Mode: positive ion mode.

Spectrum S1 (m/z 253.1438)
91.054 86 C7H7+
95.049 53 C6H7O+
105.070 65 C8H9+
129.070 87 C10H9+
131.086 58 C10H11+
143.086 99 C11H11+
147.081 60 C10H11O+
159.081 54 C11H11O+ loss of C3H10O3
161.097 59 C11H13O+ loss of C3H8O3
171.117 100 C13H15+ loss of CH6O4
189.128 89 C13H17O+ loss of CH2O2 + H2O
199.112 84 C14H15O+ loss of 3 H2O
217.123 74 C14H17O2+ loss of 2 H2O
235.133 54 C14H19O3+ loss of H2O
Interpretation: Best formula C14H20O4 as [M+H]+; not identified further. Elutes at 8.1 min.

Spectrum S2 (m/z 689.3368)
72.081 100 C4H10N+
144.066 11 C6H10NO3+
159.113 24 C7H15N2O2+
162.076 20 C6H12NO4+
183.077 15 C8H11N2O3+
187.108 9 C8H15N2O3+
201.087 13 C8H13N2O4+
229.119 9
254.150 14 C12H20N3O3+
261.145 8 C11H21N2O5+
282.145 33 C13H20N3O4+
300.155 30 C13H22N3O5+
316.151 11 C13H22N3O6+
429.199 40
Interpretation: C29H49N6O13+; most likely C29H48N6O13 as [M+H]+. No structure assigned. Class: Carboxylic acids and derivatives. Estimated probability 0.92. Elutes at 8.6 min.

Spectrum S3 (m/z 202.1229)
72.081 41 C4H10N+
73.085 10
95.086 27 C7H11+
96.089 11
103.054 6 C8H7+ loss of C5H9NO
113.096 4 C7H13O+ loss of C6H3N
131.049 100 C9H7O+ loss of C4H9N
160.076 6 C10H10NO+ loss of C3H6
184.170 43
185.174 41
202.123 40 C13H16NO+ precursor
Interpretation: The ion is C13H16NO+. Estimated probability 1.00. Elutes at 8.0 min.
Structure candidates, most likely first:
N-but-3-enyl-3-phenylprop-2-enamide, C=CCCNC(=O)C=Cc1ccccc1 as [M+H]+, p=0.15
1-Cinnamoylpyrrolidine, O=C(C=Cc1ccccc1)N1CCCC1 as [M+H]+, p=0.14
N-(3-hydroxybutyl)-3-phenylprop-2-enamide, CC(O)CCNC(=O)C=Cc1ccccc1 as [M+H-H2O]+, p=0.05
something else, p=0.66

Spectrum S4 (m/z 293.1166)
78.038 17 C2H8NS+
85.029 12 C4H5O2+
99.044 9 C5H7O2+
102.037 34 C4H8NS+
103.039 28 C4H7O3+
120.048 8 C4H10NOS+
126.055 32 C6H8NO2+
127.039 11 C6H7O3+
131.064 22 C5H11N2S+
132.048 16 C5H10NOS+
149.075 100 C5H13N2OS+
180.066 29 C9H10NO3+
198.077 9 C9H12NO4+ loss of C2H9NOS
293.116 73 C11H21N2O5S+ precursor
Interpretation: The ion is C11H21N2O5S+. Estimated probability 0.91. Elutes at 8.2 min.

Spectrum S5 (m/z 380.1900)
79.055 19 C6H7+
81.070 26 C6H9+
95.086 18 C7H11+
129.070 23 C10H9+
143.086 20 C11H11+
152.057 19
202.069 21 C12H12NS+
246.058 19
250.090 18 C13H16NO2S+
260.074 35
261.082 18 C14H15NO2S+•
344.170 24 C20H26NO2S+ loss of 2 H2O
362.179 81 C20H28NO3S+ loss of H2O
380.191 100 C20H30NO4S+ precursor
Interpretation: The ion is C20H30NO4S+. Estimated probability 0.92. Elutes at 8.4 min.

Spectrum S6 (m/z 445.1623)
86.097 2 C5H12N+
147.044 4 C9H7O2+
148.047 2
171.057 2 C5H12N2NaOS+
253.099 4 C10H18N2NaO2S+
283.111 2
301.119 17
315.098 3 C11H20N2NaO5S+
343.131 9 C13H24N2NaO5S+
365.153 1 C16H26N2NaO4S+ loss of CH4O4
383.162 16 C16H28N2NaO5S+ loss of CH2O3
385.141 4 C15H26N2NaO6S+ loss of C2H4O2
427.152 4 C17H28N2NaO7S+ loss of H2O
445.163 100 C17H30N2NaO8S+ precursor
Interpretation: C17H30N2NaO8S+; most likely C17H30N2O8S as [M+Na]+. No structure assigned. Another ion of the same compound would help confirm this. Estimated probability 0.92. Elutes at 8.2 min.

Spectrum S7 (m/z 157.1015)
129.070 18 C10H9+ loss of C2H4
141.070 9 C11H9+ loss of CH4
142.078 100 C11H10+•
157.102 83 C12H13+ precursor
Interpretation: The ion is C12H13+. Estimated probability 1.00. Elutes at 8.3 min.

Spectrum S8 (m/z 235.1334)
97.011 31
121.065 45 C8H9O+
123.027 71
128.062 26 C10H8+•
129.070 62 C10H9+
143.086 84 C11H11+ loss of C3H8O3
147.081 41 C10H11O+ loss of C4H8O2
151.022 38
158.073 30 C11H10O+•
159.081 65 C11H11O+ loss of C3H8O2
171.081 54 C12H11O+ loss of C2H8O2
171.117 74 C13H15+ loss of CH2O2 + H2O
184.089 46 C13H12O+•
199.112 100 C14H15O+ loss of 2 H2O
Interpretation: The ion is C14H19O3+. Estimated probability 1.00. Elutes at 8.1 min.

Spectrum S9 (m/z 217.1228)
95.049 25 C6H7O+
121.065 88 C8H9O+ loss of C6H8O
129.070 23 C10H9+ loss of C4H8O2
135.081 16 C9H11O+ loss of C5H6O
143.086 21 C11H11+ loss of C3H6O2
147.081 100 C10H11O+ loss of C4H6O
159.081 52 C11H11O+ loss of C3H6O
171.081 26 C12H11O+ loss of C2H6O
171.117 23 C13H15+ loss of CH2O2
175.076 45 C11H11O2+ loss of C3H6
189.091 28 C12H13O2+ loss of C2H4
189.128 18 C13H17O+ loss of CO
199.112 68 C14H15O+ loss of H2O
217.123 80 C14H17O2+ precursor
Interpretation: The ion is C14H17O2+. Estimated probability 1.00. Elutes at 8.1 min.

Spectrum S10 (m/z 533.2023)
107.049 10
159.081 5 C11H11O+
161.060 9 C10H9O2+
167.071 100 C9H11O3+
175.076 24 C11H11O2+
187.076 23 C12H11O2+
191.071 9 C11H11O3+
199.076 10 C13H11O2+
281.117 7 C18H17O3+
289.086 6 C19H13O3+
309.112 9 C19H17O4+
321.113 10 C20H17O4+
341.139 17 C20H21O5+
353.139 10 C21H21O5+
Interpretation: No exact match. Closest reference: Dehydrodiconiferyl alcohol 4-O-beta-D-glucopyranoside, COc1cc(C2Oc3c(OC)cc(C=CCO)cc3C2CO)ccc1OC1OC(CO)C(O)C(O)C1O ([M+H-H2O]+ 503.1912), shifted by +30.0106 (+CH2O). That gives C27H33O11+. Treat the relationship as a lead only. Elutes at 8.5 min.

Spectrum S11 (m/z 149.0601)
91.054 72 C7H7+ loss of C2H2O2
105.034 8 C7H5O+ loss of C2H4O
119.049 59 C8H7O+ loss of CH2O
137.060 18
149.060 100 C9H9O2+ precursor
Interpretation: The ion is C9H9O2+. Estimated probability 1.00. Elutes at 8.3 min.

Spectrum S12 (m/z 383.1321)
185.042 81 C6H10NaO5+
221.079 45 C10H14NaO4+
383.132 100 C16H24NaO9+ precursor
Interpretation: C16H24NaO9+; most likely C16H24O9 as [M+Na]+. No structure assigned. Estimated probability 0.99. Elutes at 8.5 min.

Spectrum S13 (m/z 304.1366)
86.006 10 C3H4NS+
86.990 5 C3H3OS+
117.070 27 C9H9+
130.065 5 C9H8N+
131.086 12 C10H11+
132.012 7 C4H6NO2S+
141.070 4 C11H9+
162.038 15 C9H8NS+
173.133 31 C13H17+
183.117 5 C14H15+
188.053 11 C11H10NS+
232.116 15 C14H18NS+ loss of C3H4O2
258.132 15 C16H20NS+ loss of CH2O2
304.137 100 C17H22NO2S+ precursor
Interpretation: The ion is C17H22NO2S+. Estimated probability 0.98. Elutes at 8.0 min.

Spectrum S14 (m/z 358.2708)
72.081 37 C4H10N+
86.097 100 C5H12N+
95.086 6 C7H11+
105.070 6 C8H9+
107.086 7 C8H11+
121.101 6 C9H13+
145.101 9 C11H13+
146.118 24 C7H16NO2+
159.117 7 C12H15+
161.133 7 C12H17+
185.165 48 C10H21N2O+
201.164 18 C15H21+
213.160 20 C11H21N2O2+
219.175 10 C15H23O+
Interpretation: C18H36N3O4+; most likely C18H35N3O4 as [M+H]+. No structure assigned. Class: Polypeptides. Estimated probability 0.95. Elutes at 8.5 min.

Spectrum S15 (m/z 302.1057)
86.097 13 C5H12N+
95.049 14 C6H7O+
97.011 26 C5H5S+
111.027 9 C6H7S+
113.060 15 C6H9O2+
134.097 13 C9H12N+
135.081 13 C9H11O+
162.092 100 C10H12NO+
163.076 34 C10H11O2+
180.102 16 C10H14NO2+
181.086 42 C10H13O3+
197.063 11 C10H13O2S+
284.095 40 C13H18NO4S+ loss of H2O
302.106 11 C13H20NO5S+ precursor
Interpretation: Ion formula probably C13H20NO5S+. Estimated probability 0.70. Elutes at 7.9 min.

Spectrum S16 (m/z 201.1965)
72.081 50 C4H10N+
95.086 40 C7H11+
113.096 9 C7H13O+ loss of C4H12N2
127.039 4
142.123 5 C8H16NO+ loss of C3H9N
184.170 100 C11H22NO+ loss of NH3
201.197 32 C11H25N2O+ precursor
Interpretation: C11H25N2O+; most likely C11H24N2O as [M+H]+. No structure assigned. Class: Carboximidic acids and derivatives. Estimated probability 0.99. Elutes at 8.1 min.

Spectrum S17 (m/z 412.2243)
72.081 28 C4H10N+
104.107 5 C5H14NO+
120.081 100 C8H10N+
166.087 4 C9H12NO2+
184.074 6
219.150 51 C13H19N2O+
247.145 14 C14H19N2O2+
412.218 9
Interpretation: C23H30N3O4+; most likely C23H29N3O4 as [M+H]+. No structure assigned. Estimated probability 0.97. Elutes at 8.4 min.
Structure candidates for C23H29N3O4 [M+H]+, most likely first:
Val-Phe-Phe, CC(C)C(N)C(=O)NC(Cc1ccccc1)C(=O)NC(Cc1ccccc1)C(=O)O, p=0.30
Phe-Val-Phe, CC(C)C(NC(=O)C(N)Cc1ccccc1)C(=O)NC(Cc1ccccc1)C(=O)O, p=0.04
something else, p=0.66

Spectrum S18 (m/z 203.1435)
81.070 20 C6H9+
95.086 21 C7H11+
105.070 43 C8H9+ loss of C6H10O
119.086 33 C9H11+ loss of C5H8O
121.065 44 C8H9O+ loss of C6H10
131.086 26 C10H11+ loss of C4H8O
133.101 19 C10H13+ loss of C4H6O
143.086 59 C11H11+ loss of C3H8O
145.101 58 C11H13+ loss of C3H6O
147.081 25 C10H11O+ loss of C4H8
157.102 46 C12H13+ loss of C2H6O
175.148 26 C13H19+ loss of CO
185.133 44 C14H17+ loss of H2O
203.144 100 C14H19O+ precursor
Interpretation: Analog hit: 8a-methyl-3,5-dimethylidene-dodecahydronaphtho[2,3-b]furan-2-one | C=C1C(=O)OC2CC3(C)CCCC(=C)C3CC12 | [M+H-H2O]+ | delta -12.0000 | -C. Ion formula C14H19O+. Treat the relationship as a lead only. Elutes at 8.3 min.

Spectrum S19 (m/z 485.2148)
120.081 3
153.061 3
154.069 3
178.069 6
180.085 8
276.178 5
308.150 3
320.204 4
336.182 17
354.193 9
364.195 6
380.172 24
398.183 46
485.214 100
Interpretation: No annotation. Elutes at 8.5 min.

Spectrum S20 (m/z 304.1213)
88.040 100 C3H6NO2+
91.054 30 C7H7+
93.070 30 C7H9+
97.065 34 C6H9O+
111.027 37 C6H7S+
111.044 37 C6H7O2+
119.086 37 C9H11+
137.060 30 C8H9O2+
155.016 30 C7H7O2S+
159.036 24
165.091 55 C10H13O2+
181.069 65 C10H13OS+
201.082 74
286.110 46 C13H20NO4S+ loss of H2O
Interpretation: The ion is C13H22NO5S+. Estimated probability 0.99. Elutes at 8.4 min.

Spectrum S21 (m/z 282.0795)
86.990 17 C3H3OS+
88.040 31 C3H6NO2+
115.054 21 C9H7+
117.058 19 C8H7N+•
132.081 50 C9H10N+
147.027 31 C9H7S+
149.042 27 C9H9S+
165.037 34 C9H9OS+
175.022 43 C10H7OS+
178.087 52 C10H12NO2+
193.032 33 C10H9O2S+ loss of C3H7NO2
195.048 29 C10H11O2S+ loss of C3H5NO2
218.064 18 C12H12NOS+ loss of CH2O2 + H2O
282.080 100 C13H16NO4S+ precursor
Interpretation: Ion formula probably C13H16NO4S+. Estimated probability 0.78. Elutes at 8.5 min.

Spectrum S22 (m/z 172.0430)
80.050 7 C5H6N+ loss of C2H4O2S
82.065 8 C5H8N+ loss of C2H2O2S
82.995 8 C4H3S+ loss of C3H7NO2
85.011 7 C4H5S+ loss of C3H5NO2
86.006 14 C3H4NS+ loss of C4H6O2
86.990 10 C3H3OS+ loss of C4H7NO
93.058 10
99.027 58 C5H7S+ loss of C2H3NO2
105.001 7 C3H5O2S+ loss of C4H5N
126.037 100 C6H8NS+ loss of CH2O2
126.092 6
132.012 5 C4H6NO2S+ loss of C3H4
155.016 8 C7H7O2S+ loss of NH3
172.043 37 C7H10NO2S+ precursor
Interpretation: The ion is C7H10NO2S+. Class: Carboxylic acids and derivatives. Estimated probability 1.00. Elutes at 8.1 min.

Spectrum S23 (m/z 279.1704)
72.081 85 C4H10N+
86.097 16 C5H12N+
120.081 100 C8H10N+
180.102 83 C10H14NO2+ loss of C5H9NO
219.058 5
279.172 5 C15H23N2O3+ precursor
Interpretation: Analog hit: Valylphenylalanine | CC(C)C(N)C(=O)NC(Cc1ccccc1)C(=O)O | [M+H]+ | delta +14.0157 | +CH2. So [M+H]+ of C15H22N2O3. Probably one more CH2 (methylated form or homolog); the site is not known. Treat the relationship as a lead only. Elutes at 8.2 min.

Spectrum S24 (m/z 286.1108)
88.040 60 C3H6NO2+
97.065 45 C6H9O+
111.027 41 C6H7S+
111.044 46 C6H7O2+
119.086 35 C9H11+
123.044 28 C7H7O2+
151.058 34 C9H11S+
155.016 43 C7H7O2S+
159.035 40
164.107 31 C10H14NO+
165.091 61 C10H13O2+
181.069 73 C10H13OS+
201.082 95
286.111 100 C13H20NO4S+ precursor
Interpretation: The ion is C13H20NO4S+. Class: Carboxylic acids and derivatives. Estimated probability 0.92. Elutes at 8.3 min.

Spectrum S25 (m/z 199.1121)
121.065 16 C8H9O+ loss of C6H6
129.070 5 C10H9+ loss of C4H6O
143.086 10 C11H11+ loss of C3H4O
156.094 5 C12H12+•
157.065 5 C11H9O+ loss of C3H6
158.073 24 C11H10O+•
159.081 18 C11H11O+ loss of C3H4
166.078 6 C13H10+•
169.065 5 C12H9O+ loss of C2H6
171.081 42 C12H11O+ loss of C2H4
171.117 12 C13H15+ loss of CO
181.102 9 C14H13+ loss of H2O
184.089 33 C13H12O+•
199.112 100 C14H15O+ precursor
Interpretation: The ion is C14H15O+. Estimated probability 1.00. Elutes at 8.1 min.

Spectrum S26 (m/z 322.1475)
81.070 8 C6H9+
83.086 8 C6H11+
91.055 8 C7H7+
95.086 14 C7H11+
149.060 8 C9H9O2+
150.038 14 C8H8NS+
151.021 9 C8H7OS+
162.038 10 C9H8NS+
196.043 15 C9H10NO2S+
234.059 9 C12H12NO2S+ loss of C5H12O
235.116 10 C14H19OS+ loss of C3H5NO2
276.141 8 C16H22NOS+ loss of CH2O2
304.137 25 C17H22NO2S+ loss of H2O
322.148 100 C17H24NO3S+ precursor
Interpretation: Ion formula probably C17H24NO3S+. Estimated probability 0.87. Elutes at 8.3 min.

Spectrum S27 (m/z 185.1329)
91.054 4 C7H7+ loss of C7H10
105.070 16 C8H9+ loss of C6H8
128.062 14 C10H8+•
129.070 25 C10H9+ loss of C4H8
131.086 6 C10H11+ loss of C4H6
142.078 10 C11H10+•
143.086 100 C11H11+ loss of C3H6
157.102 37 C12H13+ loss of C2H4
185.133 76 C14H17+ precursor
Interpretation: The ion is C14H17+. Estimated probability 1.00. Elutes at 8.3 min.

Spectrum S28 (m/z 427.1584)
185.043 24 C6H10NaO5+
265.105 100 C12H18NaO5+
427.158 76 C18H28NaO10+ precursor
Interpretation: C18H28NaO10+; most likely C18H28O10 as [M+Na]+. No structure assigned. Estimated probability 0.94. Elutes at 8.4 min.
Structure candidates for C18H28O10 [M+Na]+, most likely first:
CC(=CC=CCC(C)C(O)CC(=O)O)C(=O)OC1OC(CO)C(O)C(O)C1O, p=0.16
something else, p=0.84

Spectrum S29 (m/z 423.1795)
78.037 10 C2H8NS+
85.029 7 C4H5O2+
102.037 24 C4H8NS+
103.039 13 C4H7O3+
120.048 6 C4H10NOS+
126.055 18 C6H8NO2+
127.039 6 C6H7O3+
131.064 13 C5H11N2S+
132.048 15 C5H10NOS+
149.075 66 C5H13N2OS+
180.066 21 C9H10NO3+
261.127 6 C11H21N2O3S+
293.117 100 C11H21N2O5S+
405.171 36 C17H29N2O7S+ loss of H2O
Interpretation: C17H31N2O8S+; most likely C17H30N2O8S as [M+H]+. No structure assigned. Estimated probability 0.99. Elutes at 8.3 min.
Structure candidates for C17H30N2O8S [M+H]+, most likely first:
CC(C)(CO)C(O)C(=O)NCCC(=O)NCCSC(=O)CC(O)CCC(=O)O, p=0.11
CC(O)(CC(=O)O)CC(=O)SCCNC(=O)CCNC(=O)C(O)C(C)(C)CO (in silico), p=0.05
something else, p=0.84

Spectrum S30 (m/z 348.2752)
79.055 10 C6H7+
81.070 19 C6H9+
91.054 9 C7H7+
93.070 11 C7H9+
95.086 16 C7H11+
107.086 7 C8H11+
109.101 7 C8H13+
121.101 8 C9H13+
136.062 9
276.233 7 C18H30NO+ loss of H8O4
294.243 15 C18H32NO2+ loss of 3 H2O
312.253 21 C18H34NO3+ loss of 2 H2O
330.264 52 C18H36NO4+ loss of H2O
348.275 100 C18H38NO5+ precursor
Interpretation: C18H38NO5+; most likely C18H37NO5 as [M+H]+. No structure assigned. Estimated probability 0.98. Elutes at 8.2 min.

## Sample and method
Species: Solanum lycopersicum
Mass spectrometer: Q Exactive
Run details: extract: methanol-water (1:1); method: Scherzo column, positive ESI, Q Exactive; material: Mesocarp
Dataset: Tomato Endophyte Positive Mode
Keywords: Tomato, Endophyte
Accession: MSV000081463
